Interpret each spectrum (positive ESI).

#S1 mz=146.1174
87.0439,100 "C4H7O2+ (loss of C3H9N)" | 146.1174,67 "precursor" | 60.0807,54 "C3H10N+ (loss of C4H6O2)" | 43.0178,26 "C2H3O+" | 45.0334,13 "C2H5O+"
Result: The ion is C7H16NO2+. Confidence 1.00. Retention 5.9 min. CE 50.

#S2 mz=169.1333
70.0650,100 "C4H8N+ (loss of C5H9NO)" | 72.0806,5 "C4H10N+ (loss of C5H7NO)"
Result: The ion is C9H17N2O+. Confidence 1.00. Retention 5.9 min. CE 50.

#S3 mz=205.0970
146.0599,100 "C9H8NO+ (loss of C2H5NO)" | 118.0650,65 "C8H8N+ from *c1c[nH]c2ccccc12" | 188.0702,45 "C11H10NO2+ (loss of NH3)" | 144.0808,25 "C10H10N+ (loss of CH3NO2)" | 132.0809,15 "C9H10N+ from *Cc1c[nH]c2ccccc12" | 170.0600,12 "C11H8NO+ (loss of H2O + NH3)" | 159.0912,9 "C10H11N2+ tryptophan immonium" | 143.0729,8 | 99.0557,7 | 142.0640,7 "C10H8N+ (loss of CH5NO2)" | 77.8861,6
Result: Tryptophan, C11H12N2O2, [M+H]+, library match (level 2). SMILES NC(Cc1c[nH]c2ccccc12)C(=O)O. Compound class: Indoles and derivatives. Retention 5.8 min. CE 50.

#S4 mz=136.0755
91.0541,100 "C7H7+ (loss of CH3NO)" | 136.0755,29 "precursor" | 119.0490,27 "C8H7O+ (loss of NH3)" | 107.0491,8 "C7H7O+ (loss of CH3N)" | 118.0654,2
Result: The ion is C8H10NO+. May be an in-source fragment. Confidence 1.00. Retention 5.9 min. CE 50.

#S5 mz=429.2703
70.0649,100 "C4H8N+" | 86.0964,24 "C5H12N+" | 72.0808,16 "C4H10N+" | 183.1494,13 "C10H19N2O+" | 200.0155,10 | 301.3273,9 | 83.0184,9
Result: Ion C20H37N4O6+, likely [M+H]+ of C20H36N4O6; structure open. Class: Polypeptides. Confidence 0.96. Retention 5.9 min. CE 50.
Ranked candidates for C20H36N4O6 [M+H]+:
CCC(C)C(NC(=O)C1CCCN1C(=O)C(N)C(C)C)C(=O)NC(C(=O)O)C(C)O (in silico), p=0.08
CC(C)CC(NC(=O)C1CCCN1C(=O)C(N)C(C)C)C(=O)NC(C(=O)O)C(C)O (in silico), p=0.04
something else, p=0.88

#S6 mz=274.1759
72.0806,100 "C4H10N+" | 129.1022,55 "C6H13N2O+" | 70.0651,10 "C4H8N+" | 84.0808,8 "C5H10N+"
Result: Ion C12H24N3O4+, likely [M+H]+ of C12H23N3O4; structure open. Confidence 0.98. Retention 6.0 min. CE 50.
Ranked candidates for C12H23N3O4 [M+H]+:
Gly-Val-Val, CC(C)C(NC(=O)C(NC(=O)CN)C(C)C)C(=O)O, p=0.09
Val-Gly-Val, CC(C)C(N)C(=O)NCC(=O)NC(C(=O)O)C(C)C, p=0.05
something else, p=0.86

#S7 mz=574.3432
86.0963,100 "C5H12N+" | 199.1802,33 "C11H23N2O+" | 72.0806,33 "C4H10N+" | 227.1760,16 "C12H23N2O2+" | 70.0651,14 "C4H8N+" | 74.0600,9 "C3H8NO+" | 249.1072,8 "C9H17N2O6+" | 201.1232,7 "C9H17N2O3+" | 148.0605,7 "C5H10NO4+" | 84.0439,5 "C4H6NO+" | 255.3172,4 | 173.1300,4 | 128.1074,4 | 130.0500,4 | 158.8818,4
Result: The ion is C26H48N5O9+. Confidence 0.99. Retention 5.9 min. CE 50.

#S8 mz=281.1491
136.0756,100 "C8H10NO+ tyrosine immonium" | 91.0541,30 "C7H7+ benzyl/tropylium" | 119.0490,20 "C8H7O+" | 72.0807,6 "C4H10N+ valine immonium" | 121.0646,2 "C8H9O+"
Result: Putatively Tyrosyl-Valine (C14H20N2O4, [M+H]+): CC(C)C(NC(=O)C(N)Cc1ccc(O)cc1)C(=O)O. Retention 5.9 min. CE 50.

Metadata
Source: Escherichia coli
Mass spectrometer: Thermo Orbitrap Exploris 240
Treatment: untreated growth control
Time: 4 h
Material: culture supernatant
Strain: clinical isolate
Study: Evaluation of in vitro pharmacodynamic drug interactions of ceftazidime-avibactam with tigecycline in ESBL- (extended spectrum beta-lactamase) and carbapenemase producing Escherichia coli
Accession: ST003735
